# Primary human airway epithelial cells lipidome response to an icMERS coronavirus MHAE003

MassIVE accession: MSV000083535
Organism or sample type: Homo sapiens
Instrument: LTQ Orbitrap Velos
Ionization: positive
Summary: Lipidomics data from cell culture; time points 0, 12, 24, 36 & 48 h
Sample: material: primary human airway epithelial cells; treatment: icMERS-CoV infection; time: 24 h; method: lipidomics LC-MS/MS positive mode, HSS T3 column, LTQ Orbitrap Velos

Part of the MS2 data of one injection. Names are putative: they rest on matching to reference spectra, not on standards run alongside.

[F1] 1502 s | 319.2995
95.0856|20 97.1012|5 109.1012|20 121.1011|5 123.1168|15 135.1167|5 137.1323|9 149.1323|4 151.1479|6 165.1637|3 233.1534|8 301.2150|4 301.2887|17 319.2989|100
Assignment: The ion is C22H39O+. Class: Fatty Acyls. (p = 1.00).
Assigned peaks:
- 95.0856 C7H11+
- 97.1012 C7H13+
- 109.1012 C8H13+
- 121.1011 C9H13+
- 123.1168 C9H15+
- 135.1167 C10H15+
- 137.1323 C10H17+
- 149.1323 C11H17+
- 151.1479 C11H19+
- 165.1637 C12H21+
- 301.2887 C22H37+ (loss of H2O)
- 319.2989 precursor

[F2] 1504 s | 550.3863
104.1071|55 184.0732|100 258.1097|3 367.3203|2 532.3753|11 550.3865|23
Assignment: Level 3: LPC 20:1 | C28H56NO7P | [M+H]+.
Assigned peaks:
- 104.1071 C5H14NO+
- 184.0732 C5H15NO4P+
- 532.3753 C28H55NO6P+ (loss of H2O)
- 550.3865 precursor

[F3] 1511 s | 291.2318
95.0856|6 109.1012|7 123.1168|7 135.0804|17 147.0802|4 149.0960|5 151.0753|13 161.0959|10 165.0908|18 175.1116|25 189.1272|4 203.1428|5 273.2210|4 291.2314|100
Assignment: Ion C19H31O2+, likely [M+H]+ of C19H30O2; structure open. (p = 0.88).
Assigned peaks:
- 95.0856 C7H11+
- 109.1012 C8H13+
- 123.1168 C9H15+
- 135.0804 C9H11O+
- 147.0802 C10H11O+
- 149.0960 C10H13O+
- 151.0753 C9H11O2+
- 161.0959 C11H13O+
- 165.0908 C10H13O2+
- 175.1116 C12H15O+
- 189.1272 C13H17O+
- 203.1428 C14H19O+ (loss of C5H12O)
- 273.2210 C19H29O+ (loss of H2O)
- 291.2314 precursor

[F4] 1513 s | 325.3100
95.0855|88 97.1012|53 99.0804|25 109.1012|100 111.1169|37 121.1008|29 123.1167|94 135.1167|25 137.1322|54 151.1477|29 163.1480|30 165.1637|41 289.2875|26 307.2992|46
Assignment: Ion C21H41O2+, likely [M+H]+ of C21H40O2; structure open. (p = 0.90).
Assigned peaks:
- 95.0855 C7H11+
- 97.1012 C7H13+
- 99.0804 C6H11O+
- 109.1012 C8H13+
- 111.1169 C8H15+
- 121.1008 C9H13+
- 123.1167 C9H15+
- 135.1167 C10H15+
- 137.1322 C10H17+
- 151.1477 C11H19+
- 163.1480 C12H19+
- 165.1637 C12H21+
- 289.2875 C21H37+ (loss of 2 H2O)
- 307.2992 C21H39O+ (loss of H2O)

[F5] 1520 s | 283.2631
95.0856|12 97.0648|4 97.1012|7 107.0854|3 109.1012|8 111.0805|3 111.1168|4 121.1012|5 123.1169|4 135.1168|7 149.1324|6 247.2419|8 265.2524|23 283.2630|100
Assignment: Ion C18H35O2+, likely [M+H]+ of C18H34O2; structure open. (p = 0.91).
Assigned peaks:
- 95.0856 C7H11+
- 97.0648 C6H9O+
- 97.1012 C7H13+
- 107.0854 C8H11+
- 109.1012 C8H13+
- 111.0805 C7H11O+
- 111.1168 C8H15+
- 121.1012 C9H13+
- 123.1169 C9H15+
- 135.1168 C10H15+
- 149.1324 C11H17+
- 247.2419 C18H31+ (loss of 2 H2O)
- 265.2524 C18H33O+ (loss of H2O)
- 283.2630 precursor

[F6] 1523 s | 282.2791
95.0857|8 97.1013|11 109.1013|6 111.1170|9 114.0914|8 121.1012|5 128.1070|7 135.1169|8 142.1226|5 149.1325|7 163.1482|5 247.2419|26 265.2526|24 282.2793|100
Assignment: [M+H]+ of FA 18:1 amide, C18H35NO; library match, given at the level the spectrum supports. Compound class: fatty acid amide.
Assigned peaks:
- 95.0857 C7H11+
- 97.1013 C7H13+
- 109.1013 C8H13+
- 111.1170 C8H15+
- 114.0914 C6H12NO+
- 121.1012 C9H13+
- 128.1070 C7H14NO+
- 135.1169 C10H15+
- 142.1226 C8H16NO+
- 149.1325 C11H17+
- 247.2419 C18H31+ (loss of H2O + NH3)
- 265.2526 C18H33O+ (loss of NH3)
- 282.2793 precursor

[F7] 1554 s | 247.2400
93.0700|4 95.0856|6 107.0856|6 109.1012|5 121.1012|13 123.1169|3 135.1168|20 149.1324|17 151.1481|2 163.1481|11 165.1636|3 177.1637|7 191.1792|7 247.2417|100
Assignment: The ion is C18H31+. (p = 1.00).
Assigned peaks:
- 93.0700 C7H9+
- 95.0856 C7H11+
- 107.0856 C8H11+
- 109.1012 C8H13+
- 121.1012 C9H13+
- 123.1169 C9H15+
- 135.1168 C10H15+
- 149.1324 C11H17+ (loss of C7H14)
- 151.1481 C11H19+ (loss of C7H12)
- 163.1481 C12H19+ (loss of C6H12)
- 165.1636 C12H21+ (loss of C6H10)
- 177.1637 C13H21+ (loss of C5H10)
- 191.1792 C14H23+ (loss of C4H8)
- 247.2417 precursor

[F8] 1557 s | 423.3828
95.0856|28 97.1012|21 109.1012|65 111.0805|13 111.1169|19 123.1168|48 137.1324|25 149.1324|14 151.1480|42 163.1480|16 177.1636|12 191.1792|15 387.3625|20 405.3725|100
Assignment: The ion is C27H51O3+. (p = 0.93).
Assigned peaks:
- 95.0856 C7H11+
- 97.1012 C7H13+
- 109.1012 C8H13+
- 111.0805 C7H11O+
- 111.1169 C8H15+
- 123.1168 C9H15+
- 137.1324 C10H17+
- 149.1324 C11H17+
- 151.1480 C11H19+
- 163.1480 C12H19+
- 177.1636 C13H21+
- 191.1792 C14H23+
- 387.3625 C27H47O+ (loss of 2 H2O)
- 405.3725 C27H49O2+ (loss of H2O)

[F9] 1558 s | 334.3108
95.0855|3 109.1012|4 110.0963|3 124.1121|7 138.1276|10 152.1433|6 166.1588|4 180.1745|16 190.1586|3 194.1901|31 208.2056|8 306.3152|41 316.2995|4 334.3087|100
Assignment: The ion is C22H40NO+. (p = 0.99).
Assigned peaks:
- 95.0855 C7H11+
- 109.1012 C8H13+
- 110.0963 C7H12N+
- 124.1121 C8H14N+
- 138.1276 C9H16N+
- 152.1433 C10H18N+
- 166.1588 C11H20N+
- 180.1745 C12H22N+
- 190.1586 C13H20N+
- 194.1901 C13H24N+
- 208.2056 C14H26N+
- 306.3152 C21H40N+ (loss of CO)
- 316.2995 C22H38N+ (loss of H2O)
- 334.3087 precursor

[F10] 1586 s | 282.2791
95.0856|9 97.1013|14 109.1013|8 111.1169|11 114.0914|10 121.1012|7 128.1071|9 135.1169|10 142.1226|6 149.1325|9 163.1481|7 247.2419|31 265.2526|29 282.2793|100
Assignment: Lipid FA 18:1 amide (C18H35NO, [M+H]+), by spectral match. Belongs to fatty acid amide.
Assigned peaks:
- 95.0856 C7H11+
- 97.1013 C7H13+
- 109.1013 C8H13+
- 111.1169 C8H15+
- 114.0914 C6H12NO+
- 121.1012 C9H13+
- 128.1071 C7H14NO+
- 135.1169 C10H15+
- 142.1226 C8H16NO+
- 149.1325 C11H17+
- 247.2419 C18H31+ (loss of H2O + NH3)
- 265.2526 C18H33O+ (loss of NH3)
- 282.2793 precursor

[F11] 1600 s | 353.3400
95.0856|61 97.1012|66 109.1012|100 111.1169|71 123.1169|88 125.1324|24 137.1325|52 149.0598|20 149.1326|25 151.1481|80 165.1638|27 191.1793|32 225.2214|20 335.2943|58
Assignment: Ion C23H45O2+, likely [M+H]+ of C23H44O2; structure open. (p = 0.91).
Assigned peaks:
- 95.0856 C7H11+
- 97.1012 C7H13+
- 109.1012 C8H13+
- 111.1169 C8H15+
- 123.1169 C9H15+
- 125.1324 C9H17+
- 137.1325 C10H17+
- 149.1326 C11H17+
- 151.1481 C11H19+
- 165.1638 C12H21+
- 191.1793 C14H23+
- 225.2214 C15H29O+

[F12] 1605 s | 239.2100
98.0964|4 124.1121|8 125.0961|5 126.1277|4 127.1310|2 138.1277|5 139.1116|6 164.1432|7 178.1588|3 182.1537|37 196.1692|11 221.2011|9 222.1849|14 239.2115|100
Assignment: The ion is C14H27N2O+. (p = 0.95).
Assigned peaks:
- 98.0964 C6H12N+
- 124.1121 C8H14N+
- 125.0961 C8H13O+
- 126.1277 C8H16N+
- 138.1277 C9H16N+
- 139.1116 C9H15O+
- 164.1432 C11H18N+ (loss of C3H9NO)
- 178.1588 C12H20N+ (loss of C2H7NO)
- 182.1537 C11H20NO+ (loss of C3H7N)
- 196.1692 C12H22NO+ (loss of C2H5N)
- 221.2011 C14H25N2+ (loss of H2O)
- 222.1849 C14H24NO+ (loss of NH3)
- 239.2115 precursor

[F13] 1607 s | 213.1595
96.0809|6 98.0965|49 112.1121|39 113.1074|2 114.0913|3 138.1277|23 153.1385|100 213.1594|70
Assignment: Ion C11H21N2O2+, likely [M+H]+ of C11H20N2O2; structure open. (p = 0.90).
Assigned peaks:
- 96.0809 C6H10N+
- 98.0965 C6H12N+
- 112.1121 C7H14N+
- 138.1277 C9H16N+ (loss of C2H5NO2)
- 153.1385 C9H17N2+ (loss of C2H4O2)
- 213.1594 precursor

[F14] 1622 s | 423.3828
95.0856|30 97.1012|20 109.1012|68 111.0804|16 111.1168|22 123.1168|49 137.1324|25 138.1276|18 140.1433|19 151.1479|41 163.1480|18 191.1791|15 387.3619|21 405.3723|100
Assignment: The ion is C27H51O3+. (p = 0.93).
Assigned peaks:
- 95.0856 C7H11+
- 97.1012 C7H13+
- 109.1012 C8H13+
- 111.0804 C7H11O+
- 111.1168 C8H15+
- 123.1168 C9H15+
- 137.1324 C10H17+
- 151.1479 C11H19+
- 163.1480 C12H19+
- 191.1791 C14H23+
- 387.3619 C27H47O+ (loss of 2 H2O)
- 405.3723 C27H49O2+ (loss of H2O)

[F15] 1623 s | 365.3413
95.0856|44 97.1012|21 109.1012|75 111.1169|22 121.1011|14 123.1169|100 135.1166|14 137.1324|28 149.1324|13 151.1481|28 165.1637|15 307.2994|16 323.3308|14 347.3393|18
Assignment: Ion C24H45O2+, likely [M+H]+ of C24H44O2; structure open. (p = 0.80).
Assigned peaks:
- 95.0856 C7H11+
- 97.1012 C7H13+
- 109.1012 C8H13+
- 111.1169 C8H15+
- 121.1011 C9H13+
- 123.1169 C9H15+
- 135.1166 C10H15+
- 137.1324 C10H17+
- 149.1324 C11H17+
- 151.1481 C11H19+
- 165.1637 C12H21+
- 307.2994 C21H39O+ (loss of C3H6O)
- 323.3308 C22H43O+ (loss of C2H2O)

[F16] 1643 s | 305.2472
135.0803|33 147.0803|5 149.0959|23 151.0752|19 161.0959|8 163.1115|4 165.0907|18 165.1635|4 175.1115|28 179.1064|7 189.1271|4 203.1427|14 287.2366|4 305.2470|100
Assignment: The ion is C20H33O2+. (p = 1.00).
Assigned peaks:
- 135.0803 C9H11O+
- 147.0803 C10H11O+
- 149.0959 C10H13O+
- 151.0752 C9H11O2+
- 161.0959 C11H13O+
- 163.1115 C11H15O+
- 165.0907 C10H13O2+
- 165.1635 C12H21+
- 175.1115 C12H15O+
- 179.1064 C11H15O2+
- 189.1271 C13H17O+
- 203.1427 C14H19O+
- 287.2366 C20H31O+ (loss of H2O)
- 305.2470 precursor

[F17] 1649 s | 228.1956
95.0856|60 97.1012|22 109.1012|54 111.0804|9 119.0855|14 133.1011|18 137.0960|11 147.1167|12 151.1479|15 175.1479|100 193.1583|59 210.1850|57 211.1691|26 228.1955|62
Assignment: The ion is C13H26NO2+. Class: Fatty Acyls. (p = 1.00).
Assigned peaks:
- 95.0856 C7H11+
- 97.1012 C7H13+
- 109.1012 C8H13+
- 111.0804 C7H11O+
- 119.0855 C9H11+
- 133.1011 C10H13+ (loss of C3H13NO2)
- 147.1167 C11H15+ (loss of C2H11NO2)
- 151.1479 C11H19+ (loss of C2H7NO2)
- 175.1479 C13H19+ (loss of 2 H2O + NH3)
- 193.1583 C13H21O+ (loss of H2O + NH3)
- 210.1850 C13H24NO+ (loss of H2O)
- 211.1691 C13H23O2+ (loss of NH3)
- 228.1955 precursor

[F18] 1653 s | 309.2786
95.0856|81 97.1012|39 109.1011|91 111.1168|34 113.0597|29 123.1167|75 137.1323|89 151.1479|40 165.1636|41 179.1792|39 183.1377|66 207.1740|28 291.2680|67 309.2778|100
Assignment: The ion is C20H37O2+. (p = 1.00).
Assigned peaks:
- 95.0856 C7H11+
- 97.1012 C7H13+
- 109.1011 C8H13+
- 111.1168 C8H15+
- 113.0597 C6H9O2+
- 123.1167 C9H15+
- 137.1323 C10H17+
- 151.1479 C11H19+
- 165.1636 C12H21+
- 179.1792 C13H23+
- 183.1377 C11H19O2+
- 207.1740 C14H23O+
- 291.2680 C20H35O+ (loss of H2O)
- 309.2778 precursor

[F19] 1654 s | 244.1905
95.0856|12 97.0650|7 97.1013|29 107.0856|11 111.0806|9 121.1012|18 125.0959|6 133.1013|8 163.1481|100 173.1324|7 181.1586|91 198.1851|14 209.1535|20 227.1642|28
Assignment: The ion is C13H26NO3+. (p = 1.00).
Assigned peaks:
- 95.0856 C7H11+
- 97.0650 C6H9O+
- 97.1013 C7H13+
- 107.0856 C8H11+
- 111.0806 C7H11O+
- 121.1012 C9H13+
- 125.0959 C8H13O+
- 133.1013 C10H13+
- 163.1481 C12H19+ (loss of CH7NO3)
- 173.1324 C13H17+ (loss of H9NO3)
- 181.1586 C12H21O+ (loss of CH5NO2)
- 198.1851 C12H24NO+ (loss of CH2O2)
- 209.1535 C13H21O2+ (loss of H2O + NH3)
- 227.1642 C13H23O3+ (loss of NH3)

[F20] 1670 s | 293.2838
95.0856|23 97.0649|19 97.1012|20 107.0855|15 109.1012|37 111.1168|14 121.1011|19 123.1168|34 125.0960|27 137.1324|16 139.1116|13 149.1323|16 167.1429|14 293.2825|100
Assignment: The ion is C20H37O+. (p = 1.00).
Assigned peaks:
- 95.0856 C7H11+
- 97.0649 C6H9O+
- 97.1012 C7H13+
- 107.0855 C8H11+
- 109.1012 C8H13+
- 111.1168 C8H15+
- 121.1011 C9H13+
- 123.1168 C9H15+
- 125.0960 C8H13O+
- 137.1324 C10H17+
- 139.1116 C9H15O+
- 149.1323 C11H17+
- 167.1429 C11H19O+
- 293.2825 precursor

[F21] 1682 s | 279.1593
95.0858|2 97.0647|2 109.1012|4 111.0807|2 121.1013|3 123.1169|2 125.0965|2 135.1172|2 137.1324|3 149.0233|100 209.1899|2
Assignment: Tentative: Dibutyl phthalate (C16H22O4, [M+H]+), CCCCOC(=O)c1ccccc1C(=O)OCCCC, or a close isomer. Compound class: Benzenoids / Benzene and substituted derivatives.
Assigned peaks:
- 95.0858 C7H11+
- 109.1012 C8H13+
- 121.1013 C9H13+
- 123.1169 C9H15+
- 125.0965 C8H13O+
- 135.1172 C10H15+
- 137.1324 C10H17+
- 149.0233 C8H5O3+

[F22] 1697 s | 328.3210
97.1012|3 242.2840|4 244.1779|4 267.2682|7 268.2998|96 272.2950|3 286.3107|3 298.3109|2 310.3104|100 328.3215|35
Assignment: Ion C20H42NO2+, likely [M+H]+ of C20H41NO2; structure open. (p = 0.86).
Assigned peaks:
- 267.2682 C18H35O+ (loss of C2H7NO)
- 268.2998 C18H38N+ (loss of C2H4O2)
- 310.3104 C20H40NO+ (loss of H2O)
- 328.3215 precursor
Structure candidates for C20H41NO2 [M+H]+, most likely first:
- N-[(2S,3R)-3-hydroxyoctadecan-2-yl]acetamide, CCCCCCCCCCCCCCCC(O)C(C)NC(C)=O, p=0.10
- N-(18-hydroxyoctadecyl)acetamide, CC(=O)NCCCCCCCCCCCCCCCCCCO, p=0.07
- NAE 18:0, CCCCCCCCCCCCCCCCCC(=O)NCCO, p=0.04
- something else, p=0.79

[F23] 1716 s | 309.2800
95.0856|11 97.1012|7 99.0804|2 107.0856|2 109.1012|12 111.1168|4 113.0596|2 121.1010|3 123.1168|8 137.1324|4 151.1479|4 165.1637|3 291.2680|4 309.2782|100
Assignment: The ion is C20H37O2+. (p = 1.00).
Assigned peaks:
- 95.0856 C7H11+
- 97.1012 C7H13+
- 99.0804 C6H11O+
- 107.0856 C8H11+
- 109.1012 C8H13+
- 111.1168 C8H15+
- 113.0596 C6H9O2+
- 121.1010 C9H13+
- 123.1168 C9H15+
- 137.1324 C10H17+
- 151.1479 C11H19+
- 165.1637 C12H21+
- 291.2680 C20H35O+ (loss of H2O)
- 309.2782 precursor

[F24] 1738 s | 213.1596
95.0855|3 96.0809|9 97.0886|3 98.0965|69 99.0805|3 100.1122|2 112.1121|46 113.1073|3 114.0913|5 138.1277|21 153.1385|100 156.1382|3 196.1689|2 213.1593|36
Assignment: Ion C11H21N2O2+, likely [M+H]+ of C11H20N2O2; structure open. (p = 0.90).
Assigned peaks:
- 96.0809 C6H10N+
- 98.0965 C6H12N+
- 112.1121 C7H14N+
- 114.0913 C6H12NO+ (loss of C5H9NO)
- 138.1277 C9H16N+ (loss of C2H5NO2)
- 153.1385 C9H17N2+ (loss of C2H4O2)
- 213.1593 precursor

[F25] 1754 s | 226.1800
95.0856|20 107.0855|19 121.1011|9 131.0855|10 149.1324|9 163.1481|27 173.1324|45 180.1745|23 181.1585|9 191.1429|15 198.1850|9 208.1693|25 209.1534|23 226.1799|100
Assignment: The ion is C13H24NO2+. (p = 1.00).
Assigned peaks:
- 95.0856 C7H11+
- 107.0855 C8H11+
- 121.1011 C9H13+
- 131.0855 C10H11+ (loss of C3H13NO2)
- 149.1324 C11H17+ (loss of C2H7NO2)
- 163.1481 C12H19+ (loss of CH5NO2)
- 173.1324 C13H17+ (loss of 2 H2O + NH3)
- 180.1745 C12H22N+ (loss of CH2O2)
- 181.1585 C12H21O+ (loss of CH3NO)
- 191.1429 C13H19O+ (loss of H2O + NH3)
- 198.1850 C12H24NO+ (loss of CO)
- 208.1693 C13H22NO+ (loss of H2O)
- 209.1534 C13H21O2+ (loss of NH3)
- 226.1799 precursor

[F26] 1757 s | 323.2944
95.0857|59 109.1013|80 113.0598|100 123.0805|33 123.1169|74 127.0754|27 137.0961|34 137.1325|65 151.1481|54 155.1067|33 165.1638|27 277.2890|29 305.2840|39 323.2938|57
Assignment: Ion C21H39O2+, likely [M+H]+ of C21H38O2; structure open. (p = 0.81).
Assigned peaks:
- 95.0857 C7H11+
- 109.1013 C8H13+
- 113.0598 C6H9O2+
- 123.0805 C8H11O+
- 123.1169 C9H15+
- 127.0754 C7H11O2+
- 137.0961 C9H13O+
- 137.1325 C10H17+
- 151.1481 C11H19+
- 155.1067 C9H15O2+
- 165.1638 C12H21+
- 277.2890 C20H37+ (loss of CH2O2)
- 305.2840 C21H37O+ (loss of H2O)
- 323.2938 precursor
Structure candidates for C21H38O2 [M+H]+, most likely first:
- 3-Hexadecyl-5-methylfuran-2(5H)-one, CCCCCCCCCCCCCCCCC1=CC(C)OC1=O, p=0.16
- something else, p=0.84

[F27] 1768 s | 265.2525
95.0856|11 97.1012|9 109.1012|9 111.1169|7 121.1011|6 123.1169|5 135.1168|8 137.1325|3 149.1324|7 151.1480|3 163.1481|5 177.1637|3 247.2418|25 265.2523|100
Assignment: The ion is C18H33O+. Class: Fatty Acyls. (p = 1.00).
Assigned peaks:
- 95.0856 C7H11+
- 97.1012 C7H13+
- 109.1012 C8H13+
- 111.1169 C8H15+
- 121.1011 C9H13+
- 123.1169 C9H15+
- 135.1168 C10H15+
- 137.1325 C10H17+
- 149.1324 C11H17+
- 151.1480 C11H19+
- 163.1481 C12H19+
- 177.1637 C13H21+ (loss of C5H12O)
- 247.2418 C18H31+ (loss of H2O)
- 265.2523 precursor

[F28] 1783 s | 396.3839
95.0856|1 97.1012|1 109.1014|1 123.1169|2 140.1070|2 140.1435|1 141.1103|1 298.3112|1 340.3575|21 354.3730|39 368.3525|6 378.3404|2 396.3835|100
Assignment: The ion is C25H50NO2+. (p = 0.98).
Assigned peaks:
- 123.1169 C9H15+
- 340.3575 C22H46NO+ (loss of C3H4O)
- 354.3730 C23H48NO+ (loss of C2H2O)
- 368.3525 C23H46NO2+ (loss of C2H4)
- 396.3835 precursor

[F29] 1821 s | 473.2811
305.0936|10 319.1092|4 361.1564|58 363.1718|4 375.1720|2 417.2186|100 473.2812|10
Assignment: Ion C28H42O4P+, likely [M+H]+ of C28H41O4P; structure open. Class: Organic phosphoric acids and derivatives. (p = 0.92).
Assigned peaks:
- 305.0936 C16H18O4P+
- 361.1564 C20H26O4P+
- 363.1718 C20H28O4P+
- 417.2186 C24H34O4P+ (loss of C4H8)
- 473.2812 precursor
Structure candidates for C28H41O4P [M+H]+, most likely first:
- CC(C)(C)c1cc2c(c(C(C)(C)C)c1)OP(=O)(O)Oc1c-2cc(C(C)(C)C)cc1C(C)(C)C, p=0.49
- CCCc1cc2c(c(C(C)(C)C)c1)OP(=O)(O)Oc1c(cc(CCC)cc1C(C)(C)C)CC2, p=0.03
- something else, p=0.48

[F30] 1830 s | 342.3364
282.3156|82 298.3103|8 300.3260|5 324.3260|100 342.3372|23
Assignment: Ion C21H44NO2+, likely [M+H]+ of C21H43NO2; structure open. (p = 0.97).
Assigned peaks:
- 282.3156 C19H40N+ (loss of C2H4O2)
- 298.3103 C19H40NO+ (loss of C2H4O)
- 300.3260 C19H42NO+ (loss of C2H2O)
- 324.3260 C21H42NO+ (loss of H2O)
- 342.3372 precursor

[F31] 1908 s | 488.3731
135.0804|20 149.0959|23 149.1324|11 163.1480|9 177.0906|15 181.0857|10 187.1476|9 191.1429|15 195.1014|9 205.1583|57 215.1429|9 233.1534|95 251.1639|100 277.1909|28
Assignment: Ion C30H50NO4+, likely [M+NH4]+ of C30H46O4; structure open. (p = 0.96).
Assigned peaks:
- 135.0804 C9H11O+
- 149.0959 C10H13O+
- 149.1324 C11H17+
- 163.1480 C12H19+
- 177.0906 C11H13O2+
- 181.0857 C10H13O3+
- 187.1476 C14H19+
- 191.1429 C13H19O+
- 195.1014 C11H15O3+
- 205.1583 C14H21O+
- 215.1429 C15H19O+
- 233.1534 C15H21O2+
- 251.1639 C15H23O3+

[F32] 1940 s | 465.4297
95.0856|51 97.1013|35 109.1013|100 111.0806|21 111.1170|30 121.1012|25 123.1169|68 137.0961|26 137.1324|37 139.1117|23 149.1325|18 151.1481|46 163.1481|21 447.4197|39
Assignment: The ion is C30H57O3+. (p = 0.97).
Assigned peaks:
- 95.0856 C7H11+
- 97.1013 C7H13+
- 109.1013 C8H13+
- 111.0806 C7H11O+
- 111.1170 C8H15+
- 121.1012 C9H13+
- 123.1169 C9H15+
- 137.0961 C9H13O+
- 137.1324 C10H17+
- 139.1117 C9H15O+
- 149.1325 C11H17+
- 151.1481 C11H19+
- 163.1481 C12H19+
- 447.4197 C30H55O2+ (loss of H2O)

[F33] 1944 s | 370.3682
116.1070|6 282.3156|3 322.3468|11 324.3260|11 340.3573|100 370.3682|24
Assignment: Best ion formula, uncertain: C23H48NO2+. (p = 0.78).
Assigned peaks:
- 116.1070 C6H14NO+
- 322.3468 C22H44N+ (loss of CH4O2)
- 324.3260 C21H42NO+ (loss of C2H6O)
- 340.3573 C22H46NO+ (loss of CH2O)
- 370.3682 precursor
